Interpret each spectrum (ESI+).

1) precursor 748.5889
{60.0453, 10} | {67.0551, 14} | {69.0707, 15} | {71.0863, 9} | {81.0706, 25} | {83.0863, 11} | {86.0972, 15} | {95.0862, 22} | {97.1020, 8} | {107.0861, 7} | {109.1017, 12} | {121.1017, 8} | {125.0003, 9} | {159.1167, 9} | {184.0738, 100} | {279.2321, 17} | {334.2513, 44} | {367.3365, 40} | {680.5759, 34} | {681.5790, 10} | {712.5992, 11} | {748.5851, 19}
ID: Fragments are those of a phosphatidylcholine. Mass fits PC 33:0, C41H82NO8P, as [M+H]+. Eluted at 14.1 min.
Peak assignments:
  748.5851: C41H83NO8P+ (precursor)
  367.3365: C27H43+
  334.2513: C17H37NO3P+
  279.2321: C18H31O2+
  159.1167: C12H15+
  125.0003: C2H6O4P+
  121.1017: C9H13+
  109.1017: C8H13+
  107.0861: C8H11+
  97.1020: C7H13+
  95.0862: C7H11+
  86.0972: C5H12N+
  83.0863: C6H11+
  81.0706: C6H9+
  71.0863: C5H11+
  69.0707: C5H9+
  67.0551: C5H7+
  60.0453: C2H6NO+

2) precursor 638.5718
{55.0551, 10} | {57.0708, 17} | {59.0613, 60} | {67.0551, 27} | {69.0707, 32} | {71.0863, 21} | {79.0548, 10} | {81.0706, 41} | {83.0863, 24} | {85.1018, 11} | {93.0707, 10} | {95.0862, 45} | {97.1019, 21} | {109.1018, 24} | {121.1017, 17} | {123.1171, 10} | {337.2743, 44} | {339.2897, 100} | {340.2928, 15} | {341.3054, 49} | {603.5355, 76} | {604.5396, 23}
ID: [M+NH4]+ of DG 36:2, C39H72O5 (rule-based lipid annotation). Only the total of carbons and double bonds is known. Eluted at 14.1 min.
Peak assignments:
  603.5355: C39H71O4+ loss of H2O + NH3
  341.3054: C21H41O3+
  339.2897: C21H39O3+
  337.2743: C21H37O3+
  123.1171: C9H15+
  121.1017: C9H13+
  109.1018: C8H13+
  97.1019: C7H13+
  95.0862: C7H11+
  93.0707: C7H9+
  85.1018: C6H13+
  83.0863: C6H11+
  81.0706: C6H9+
  79.0548: C6H7+
  71.0863: C5H11+
  69.0707: C5H9+
  67.0551: C5H7+
  57.0708: C4H9+
  55.0551: C4H7+

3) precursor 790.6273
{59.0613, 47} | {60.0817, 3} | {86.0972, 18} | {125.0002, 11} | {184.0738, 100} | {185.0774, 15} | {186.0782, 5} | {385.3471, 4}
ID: Composition C44H89NO8P+; not identified further. Likely class: Glycerophospholipids. Eluted at 14.4 min.
Peak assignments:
  125.0002: C2H6O4P+
  86.0972: C5H12N+

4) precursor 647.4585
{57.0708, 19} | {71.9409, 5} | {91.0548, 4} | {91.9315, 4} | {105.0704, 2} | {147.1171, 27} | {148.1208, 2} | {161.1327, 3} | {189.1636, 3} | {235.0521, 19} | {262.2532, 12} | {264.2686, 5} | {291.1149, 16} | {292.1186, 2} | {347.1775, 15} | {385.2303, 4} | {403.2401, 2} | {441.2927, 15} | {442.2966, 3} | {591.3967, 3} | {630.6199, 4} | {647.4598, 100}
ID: Likely formula C42H63O3P ([M+H]+, ion C42H64O3P+). Likely class: Benzene and substituted derivatives. Eluted at 14.6 min.
Structure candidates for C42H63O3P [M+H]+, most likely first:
  Irgafos 168, CC(C)(C)c1ccc(OP(Oc2ccc(C(C)(C)C)cc2C(C)(C)C)Oc2ccc(C(C)(C)C)cc2C(C)(C)C)c(C(C)(C)C)c1, p=0.30
  tris(3,5-ditert-butylphenyl) phosphite, CC(C)(C)c1cc(OP(Oc2cc(C(C)(C)C)cc(C(C)(C)C)c2)Oc2cc(C(C)(C)C)cc(C(C)(C)C)c2)cc(C(C)(C)C)c1, p=0.07
  not listed, p=0.63
Peak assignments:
  647.4598: C42H64O3P+ (precursor)
  591.3967: C38H56O3P+ loss of C4H8
  403.2401: C24H36O3P+
  347.1775: C20H28O3P+
  291.1149: C16H20O3P+
  235.0521: C12H12O3P+
  189.1636: C14H21+
  161.1327: C12H17+
  147.1171: C11H15+
  105.0704: C8H9+
  91.0548: C7H7+
  57.0708: C4H9+

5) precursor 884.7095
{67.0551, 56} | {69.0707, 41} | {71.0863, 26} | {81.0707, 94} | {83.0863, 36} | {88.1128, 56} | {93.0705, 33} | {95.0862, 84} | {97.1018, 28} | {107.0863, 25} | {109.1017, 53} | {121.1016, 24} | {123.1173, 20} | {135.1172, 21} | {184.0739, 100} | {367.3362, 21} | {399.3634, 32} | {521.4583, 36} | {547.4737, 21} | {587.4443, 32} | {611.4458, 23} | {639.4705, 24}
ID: Formula only (level 4): ion C51H99NO8P+; adduct uncertain. Eluted at 15.2 min.
Peak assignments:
  611.4458: C35H64O6P+
  587.4443: C33H64O6P+
  547.4737: C35H63O4+
  521.4583: C33H61O4+
  399.3634: C28H47O+
  367.3362: C27H43+
  135.1172: C10H15+
  123.1173: C9H15+
  121.1016: C9H13+
  109.1017: C8H13+
  107.0863: C8H11+
  97.1018: C7H13+
  95.0862: C7H11+
  93.0705: C7H9+
  88.1128: C5H14N+
  83.0863: C6H11+
  81.0707: C6H9+
  71.0863: C5H11+
  69.0707: C5H9+
  67.0551: C5H7+

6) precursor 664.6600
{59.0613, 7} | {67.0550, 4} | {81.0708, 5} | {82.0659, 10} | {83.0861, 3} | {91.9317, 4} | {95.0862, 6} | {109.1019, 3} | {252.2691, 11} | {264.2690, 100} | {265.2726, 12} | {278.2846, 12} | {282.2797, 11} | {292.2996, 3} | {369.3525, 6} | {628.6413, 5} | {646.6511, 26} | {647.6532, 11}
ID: Head-group and chain ions give ceramide: Cer 18:1;O2/25:0, C43H85NO3, [M+H]+. Eluted at 15.2 min.
Peak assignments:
  646.6511: C43H84NO2+ loss of H2O
  628.6413: C43H82NO+ loss of 2 H2O
  282.2797: C18H36NO+
  278.2846: C19H36N+
  264.2690: C18H34N+
  252.2691: C17H34N+
  95.0862: C7H11+
  82.0659: C5H8N+
  81.0708: C6H9+
  67.0550: C5H7+

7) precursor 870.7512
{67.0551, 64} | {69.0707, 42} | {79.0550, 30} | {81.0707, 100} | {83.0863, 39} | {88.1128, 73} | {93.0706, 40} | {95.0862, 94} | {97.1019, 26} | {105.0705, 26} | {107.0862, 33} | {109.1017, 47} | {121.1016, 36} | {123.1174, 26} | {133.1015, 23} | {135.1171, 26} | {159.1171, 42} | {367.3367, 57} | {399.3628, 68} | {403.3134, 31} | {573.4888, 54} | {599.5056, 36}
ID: Composition C55H100NO6+; not identified further. Likely class: Glycerolipids. Eluted at 15.9 min.
Peak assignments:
  599.5056: C39H67O4+
  573.4888: C37H65O4+
  403.3134: C25H41NO3+•
  399.3628: C28H47O+
  367.3367: C27H43+
  159.1171: C12H15+
  135.1171: C10H15+
  133.1015: C10H13+
  123.1174: C9H15+
  121.1016: C9H13+
  109.1017: C8H13+
  107.0862: C8H11+
  105.0705: C8H9+
  97.1019: C7H13+
  95.0862: C7H11+
  93.0706: C7H9+
  83.0863: C6H11+
  81.0707: C6H9+
  79.0550: C6H7+
  69.0707: C5H9+
  67.0551: C5H7+

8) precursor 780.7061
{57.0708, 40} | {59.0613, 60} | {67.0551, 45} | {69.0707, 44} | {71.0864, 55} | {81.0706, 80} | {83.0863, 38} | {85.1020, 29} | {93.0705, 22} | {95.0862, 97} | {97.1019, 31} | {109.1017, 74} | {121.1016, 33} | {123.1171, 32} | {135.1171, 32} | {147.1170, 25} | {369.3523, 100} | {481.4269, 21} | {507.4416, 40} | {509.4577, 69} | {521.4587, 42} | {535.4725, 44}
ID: Lipid: TG 45:1 (C48H90O6, [M+NH4]+). Only the total of carbons and double bonds is known. Eluted at 16.0 min.
Peak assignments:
  535.4725: C34H63O4+
  521.4587: C33H61O4+
  509.4577: C32H61O4+
  507.4416: C32H59O4+
  481.4269: C30H57O4+
  369.3523: C27H45+
  147.1170: C11H15+
  135.1171: C10H15+
  123.1171: C9H15+
  121.1016: C9H13+
  109.1017: C8H13+
  97.1019: C7H13+
  95.0862: C7H11+
  93.0705: C7H9+
  85.1020: C6H13+
  83.0863: C6H11+
  81.0706: C6H9+
  71.0864: C5H11+
  69.0707: C5H9+
  67.0551: C5H7+
  57.0708: C4H9+

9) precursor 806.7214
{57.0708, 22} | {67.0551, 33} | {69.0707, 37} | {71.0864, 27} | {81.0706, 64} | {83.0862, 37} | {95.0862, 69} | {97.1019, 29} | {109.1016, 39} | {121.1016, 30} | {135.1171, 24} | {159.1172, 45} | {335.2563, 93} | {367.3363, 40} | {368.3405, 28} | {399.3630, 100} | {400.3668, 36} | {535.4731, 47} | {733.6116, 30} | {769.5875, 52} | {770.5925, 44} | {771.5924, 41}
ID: Lipid: TG 47:2 (C50H92O6, [M+NH4]+). Eluted at 16.0 min.
Peak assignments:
  535.4731: C34H63O4+
  399.3630: C28H47O+
  367.3363: C27H43+
  159.1172: C12H15+
  135.1171: C10H15+
  121.1016: C9H13+
  109.1016: C8H13+
  97.1019: C7H13+
  95.0862: C7H11+
  83.0862: C6H11+
  81.0706: C6H9+
  71.0864: C5H11+
  69.0707: C5H9+
  67.0551: C5H7+
  57.0708: C4H9+

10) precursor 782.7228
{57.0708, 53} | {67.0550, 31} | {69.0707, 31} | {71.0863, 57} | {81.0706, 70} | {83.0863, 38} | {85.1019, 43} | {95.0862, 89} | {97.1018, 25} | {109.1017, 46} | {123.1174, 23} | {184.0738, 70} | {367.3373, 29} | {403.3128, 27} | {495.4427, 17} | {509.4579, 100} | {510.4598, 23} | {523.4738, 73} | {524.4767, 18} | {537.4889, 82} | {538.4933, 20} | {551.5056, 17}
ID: The ion is best explained as C48H96NO6+. Eluted at 16.2 min.
Peak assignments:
  551.5056: C35H67O4+
  537.4889: C34H65O4+
  523.4738: C33H63O4+
  509.4579: C32H61O4+
  495.4427: C31H59O4+
  367.3373: C27H43+
  123.1174: C9H15+
  109.1017: C8H13+
  97.1018: C7H13+
  95.0862: C7H11+
  85.1019: C6H13+
  83.0863: C6H11+
  81.0706: C6H9+
  71.0863: C5H11+
  69.0707: C5H9+
  67.0550: C5H7+
  57.0708: C4H9+

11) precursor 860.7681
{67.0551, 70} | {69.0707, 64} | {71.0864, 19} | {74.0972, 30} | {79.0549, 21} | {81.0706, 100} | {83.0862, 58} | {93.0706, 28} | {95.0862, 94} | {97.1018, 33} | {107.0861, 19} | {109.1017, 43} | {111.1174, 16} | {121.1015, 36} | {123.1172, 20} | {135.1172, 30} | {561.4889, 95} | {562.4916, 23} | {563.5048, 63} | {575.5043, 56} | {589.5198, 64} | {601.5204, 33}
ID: Composition C54H102NO6+; not identified further. Likely class: Glycerolipids. Eluted at 16.3 min.
Peak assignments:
  601.5204: C39H69O4+
  589.5198: C38H69O4+
  575.5043: C37H67O4+
  563.5048: C36H67O4+
  561.4889: C36H65O4+
  135.1172: C10H15+
  123.1172: C9H15+
  121.1015: C9H13+
  111.1174: C8H15+
  109.1017: C8H13+
  107.0861: C8H11+
  97.1018: C7H13+
  95.0862: C7H11+
  93.0706: C7H9+
  83.0862: C6H11+
  81.0706: C6H9+
  79.0549: C6H7+
  71.0864: C5H11+
  69.0707: C5H9+
  67.0551: C5H7+

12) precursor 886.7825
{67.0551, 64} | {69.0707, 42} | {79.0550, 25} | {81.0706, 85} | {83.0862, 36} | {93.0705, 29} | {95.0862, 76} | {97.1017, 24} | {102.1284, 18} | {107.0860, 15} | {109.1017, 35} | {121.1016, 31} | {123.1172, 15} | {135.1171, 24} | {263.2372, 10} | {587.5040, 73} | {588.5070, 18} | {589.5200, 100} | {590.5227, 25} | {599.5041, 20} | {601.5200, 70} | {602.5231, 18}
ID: Composition C56H104NO6+; not identified further. Likely class: Glycerolipids. Eluted at 16.3 min.
Peak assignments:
  601.5200: C39H69O4+
  599.5041: C39H67O4+
  589.5200: C38H69O4+
  587.5040: C38H67O4+
  263.2372: C18H31O+
  135.1171: C10H15+
  123.1172: C9H15+
  121.1016: C9H13+
  109.1017: C8H13+
  107.0860: C8H11+
  97.1017: C7H13+
  95.0862: C7H11+
  93.0705: C7H9+
  83.0862: C6H11+
  81.0706: C6H9+
  79.0550: C6H7+
  69.0707: C5H9+
  67.0551: C5H7+

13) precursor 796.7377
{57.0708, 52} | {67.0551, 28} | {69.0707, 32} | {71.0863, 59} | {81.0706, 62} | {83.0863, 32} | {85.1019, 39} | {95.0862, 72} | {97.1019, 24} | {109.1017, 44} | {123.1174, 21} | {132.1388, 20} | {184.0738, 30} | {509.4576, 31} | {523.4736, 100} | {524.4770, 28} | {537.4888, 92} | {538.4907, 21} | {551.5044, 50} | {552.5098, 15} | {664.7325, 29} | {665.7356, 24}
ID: Composition C49H98NO6+; not identified further. Likely class: Glycerolipids. Eluted at 16.4 min.
Peak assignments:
  664.7325: C45H94NO+ loss of C4H4O5
  551.5044: C35H67O4+
  537.4888: C34H65O4+
  523.4736: C33H63O4+
  509.4576: C32H61O4+
  123.1174: C9H15+
  109.1017: C8H13+
  97.1019: C7H13+
  95.0862: C7H11+
  85.1019: C6H13+
  83.0863: C6H11+
  81.0706: C6H9+
  71.0863: C5H11+
  69.0707: C5H9+
  67.0551: C5H7+
  57.0708: C4H9+

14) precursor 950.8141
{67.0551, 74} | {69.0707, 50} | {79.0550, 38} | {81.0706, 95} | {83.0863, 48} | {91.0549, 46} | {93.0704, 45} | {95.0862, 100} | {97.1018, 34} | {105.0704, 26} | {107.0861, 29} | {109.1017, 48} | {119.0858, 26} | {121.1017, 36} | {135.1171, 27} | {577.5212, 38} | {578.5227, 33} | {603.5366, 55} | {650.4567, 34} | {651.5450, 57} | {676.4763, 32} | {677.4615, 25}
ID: Composition C61H108NO6+; not identified further. Likely class: Glycerolipids. Eluted at 16.4 min.
Peak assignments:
  651.5450: C39H73NO6+•
  603.5366: C39H71O4+
  577.5212: C37H69O4+
  135.1171: C10H15+
  121.1017: C9H13+
  119.0858: C9H11+
  109.1017: C8H13+
  107.0861: C8H11+
  105.0704: C8H9+
  97.1018: C7H13+
  95.0862: C7H11+
  93.0704: C7H9+
  91.0549: C7H7+
  83.0863: C6H11+
  81.0706: C6H9+
  79.0550: C6H7+
  69.0707: C5H9+
  67.0551: C5H7+

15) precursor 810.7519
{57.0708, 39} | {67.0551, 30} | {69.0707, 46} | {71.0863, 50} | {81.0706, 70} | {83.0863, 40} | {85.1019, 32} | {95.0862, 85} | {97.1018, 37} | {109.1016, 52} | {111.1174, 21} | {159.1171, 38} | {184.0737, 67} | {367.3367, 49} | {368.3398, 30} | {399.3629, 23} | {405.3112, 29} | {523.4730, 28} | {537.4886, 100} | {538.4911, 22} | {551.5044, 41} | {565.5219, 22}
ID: Level 4: C50H100NO6+. Eluted at 16.5 min.
Peak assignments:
  565.5219: C36H69O4+
  551.5044: C35H67O4+
  537.4886: C34H65O4+
  523.4730: C33H63O4+
  399.3629: C28H47O+
  367.3367: C27H43+
  159.1171: C12H15+
  111.1174: C8H15+
  109.1016: C8H13+
  97.1018: C7H13+
  95.0862: C7H11+
  85.1019: C6H13+
  83.0863: C6H11+
  81.0706: C6H9+
  71.0863: C5H11+
  69.0707: C5H9+
  67.0551: C5H7+
  57.0708: C4H9+

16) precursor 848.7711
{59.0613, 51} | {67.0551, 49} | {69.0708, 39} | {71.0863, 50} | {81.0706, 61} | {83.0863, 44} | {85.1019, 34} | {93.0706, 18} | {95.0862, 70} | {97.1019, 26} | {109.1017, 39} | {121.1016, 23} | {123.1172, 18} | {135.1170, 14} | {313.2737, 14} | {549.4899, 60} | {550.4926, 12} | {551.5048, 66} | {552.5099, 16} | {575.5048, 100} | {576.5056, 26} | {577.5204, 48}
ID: Composition C53H102NO6+; not identified further. Eluted at 16.7 min.
Peak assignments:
  577.5204: C37H69O4+
  575.5048: C37H67O4+
  551.5048: C35H67O4+
  549.4899: C35H65O4+
  313.2737: C19H37O3+
  135.1170: C10H15+
  123.1172: C9H15+
  121.1016: C9H13+
  109.1017: C8H13+
  97.1019: C7H13+
  95.0862: C7H11+
  93.0706: C7H9+
  85.1019: C6H13+
  83.0863: C6H11+
  81.0706: C6H9+
  71.0863: C5H11+
  69.0708: C5H9+
  67.0551: C5H7+

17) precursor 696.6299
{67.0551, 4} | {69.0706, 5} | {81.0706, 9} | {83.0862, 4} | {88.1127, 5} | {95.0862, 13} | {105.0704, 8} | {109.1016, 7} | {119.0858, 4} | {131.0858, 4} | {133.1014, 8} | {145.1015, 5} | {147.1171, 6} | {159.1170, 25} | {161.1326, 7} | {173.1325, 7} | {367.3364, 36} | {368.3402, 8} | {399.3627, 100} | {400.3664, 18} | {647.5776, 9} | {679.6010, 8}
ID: Likely formula C46H78O3 ([M+NH4]+, ion C46H82NO3+). Eluted at 16.7 min.
Peak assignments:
  647.5776: C45H75O2+ loss of CH7NO
  399.3627: C28H47O+
  367.3364: C27H43+
  173.1325: C13H17+
  161.1326: C12H17+
  159.1170: C12H15+
  147.1171: C11H15+
  145.1015: C11H13+
  133.1014: C10H13+
  131.0858: C10H11+
  119.0858: C9H11+
  109.1016: C8H13+
  105.0704: C8H9+
  95.0862: C7H11+
  83.0862: C6H11+
  81.0706: C6H9+
  69.0706: C5H9+
  67.0551: C5H7+

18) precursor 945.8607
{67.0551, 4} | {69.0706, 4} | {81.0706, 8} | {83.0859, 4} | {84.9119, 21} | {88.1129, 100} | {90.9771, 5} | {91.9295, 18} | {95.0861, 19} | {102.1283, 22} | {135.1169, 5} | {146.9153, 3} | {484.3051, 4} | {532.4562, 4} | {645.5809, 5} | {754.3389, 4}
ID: Composition C59H113N2O6+; not identified further. Another ion of the same compound would help confirm this. Eluted at 17.2 min.
Peak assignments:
  135.1169: C10H15+
  102.1283: C6H16N+
  95.0861: C7H11+
  88.1129: C5H14N+
  81.0706: C6H9+
  67.0551: C5H7+

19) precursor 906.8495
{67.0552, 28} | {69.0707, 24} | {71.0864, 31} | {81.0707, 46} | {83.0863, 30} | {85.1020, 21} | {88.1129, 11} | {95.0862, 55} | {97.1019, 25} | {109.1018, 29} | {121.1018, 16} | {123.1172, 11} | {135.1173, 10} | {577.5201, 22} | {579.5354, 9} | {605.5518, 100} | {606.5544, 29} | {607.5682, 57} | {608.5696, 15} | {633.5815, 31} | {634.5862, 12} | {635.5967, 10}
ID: Composition C57H112NO6+; not identified further. Likely class: Glycerolipids. Eluted at 17.3 min.
Peak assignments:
  635.5967: C41H79O4+
  633.5815: C41H77O4+
  607.5682: C39H75O4+
  605.5518: C39H73O4+
  579.5354: C37H71O4+
  577.5201: C37H69O4+
  135.1173: C10H15+
  123.1172: C9H15+
  121.1018: C9H13+
  109.1018: C8H13+
  97.1019: C7H13+
  95.0862: C7H11+
  85.1020: C6H13+
  83.0863: C6H11+
  81.0707: C6H9+
  71.0864: C5H11+
  69.0707: C5H9+
  67.0552: C5H7+

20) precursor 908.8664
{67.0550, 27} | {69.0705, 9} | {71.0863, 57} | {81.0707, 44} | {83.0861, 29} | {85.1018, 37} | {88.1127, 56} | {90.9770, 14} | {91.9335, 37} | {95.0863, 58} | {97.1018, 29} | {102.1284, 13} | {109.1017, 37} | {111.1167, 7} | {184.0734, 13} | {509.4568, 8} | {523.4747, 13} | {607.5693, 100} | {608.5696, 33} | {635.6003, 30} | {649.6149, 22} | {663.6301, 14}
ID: Composition C57H114NO6+; not identified further. Likely class: Glycerolipids. Eluted at 17.6 min.
Peak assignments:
  663.6301: C43H83O4+
  649.6149: C42H81O4+
  635.6003: C41H79O4+
  607.5693: C39H75O4+
  523.4747: C33H63O4+
  509.4568: C32H61O4+
  111.1167: C8H15+
  109.1017: C8H13+
  97.1018: C7H13+
  95.0863: C7H11+
  85.1018: C6H13+
  83.0861: C6H11+
  81.0707: C6H9+
  71.0863: C5H11+
  69.0705: C5H9+
  67.0550: C5H7+

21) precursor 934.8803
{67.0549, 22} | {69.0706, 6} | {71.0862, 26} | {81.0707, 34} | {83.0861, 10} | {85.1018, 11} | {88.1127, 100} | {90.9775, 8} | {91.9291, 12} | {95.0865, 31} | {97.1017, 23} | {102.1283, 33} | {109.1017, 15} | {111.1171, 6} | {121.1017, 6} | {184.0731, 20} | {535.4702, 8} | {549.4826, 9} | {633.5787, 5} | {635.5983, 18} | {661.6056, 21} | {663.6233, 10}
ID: Composition C59H116NO6+; not identified further. Eluted at 17.6 min.
Peak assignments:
  661.6056: C42H79NO4+•
  635.5983: C41H79O4+
  121.1017: C9H13+
  111.1171: C8H15+
  109.1017: C8H13+
  97.1017: C7H13+
  95.0865: C7H11+
  85.1018: C6H13+
  83.0861: C6H11+
  81.0707: C6H9+
  71.0862: C5H11+
  69.0706: C5H9+
  67.0549: C5H7+

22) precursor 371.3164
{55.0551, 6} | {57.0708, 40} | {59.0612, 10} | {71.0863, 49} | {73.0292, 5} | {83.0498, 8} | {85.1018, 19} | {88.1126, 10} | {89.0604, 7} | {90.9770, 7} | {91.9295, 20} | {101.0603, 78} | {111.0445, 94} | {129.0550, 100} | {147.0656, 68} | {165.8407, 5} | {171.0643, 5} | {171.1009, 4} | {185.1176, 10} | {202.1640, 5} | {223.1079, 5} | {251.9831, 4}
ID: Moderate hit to Di(2-ethylhexyl) adipate, CCCCC(CC)COC(=O)CCCCC(=O)OCC(CC)CCCC; C22H42O4 as [M+H]+. The formula is firmer than the structure. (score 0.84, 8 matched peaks). Eluted at 18.2 min.
Peak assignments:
  147.0656: C6H11O4+
  129.0550: C6H9O3+
  111.0445: C6H7O2+
  101.0603: C5H9O2+
  83.0498: C5H7O+
  71.0863: C5H11+
  57.0708: C4H9+
  55.0551: C4H7+

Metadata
Organism or sample type: Homo sapiens
Acquired on: Q-Exactive
Preparation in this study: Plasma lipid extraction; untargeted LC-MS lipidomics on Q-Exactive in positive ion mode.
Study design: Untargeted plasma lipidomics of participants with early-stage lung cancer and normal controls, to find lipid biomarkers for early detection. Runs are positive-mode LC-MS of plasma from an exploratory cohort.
Material: plasma
Clinical group: normal control
Method: positive mode LC-MS, Q-Exactive
Title: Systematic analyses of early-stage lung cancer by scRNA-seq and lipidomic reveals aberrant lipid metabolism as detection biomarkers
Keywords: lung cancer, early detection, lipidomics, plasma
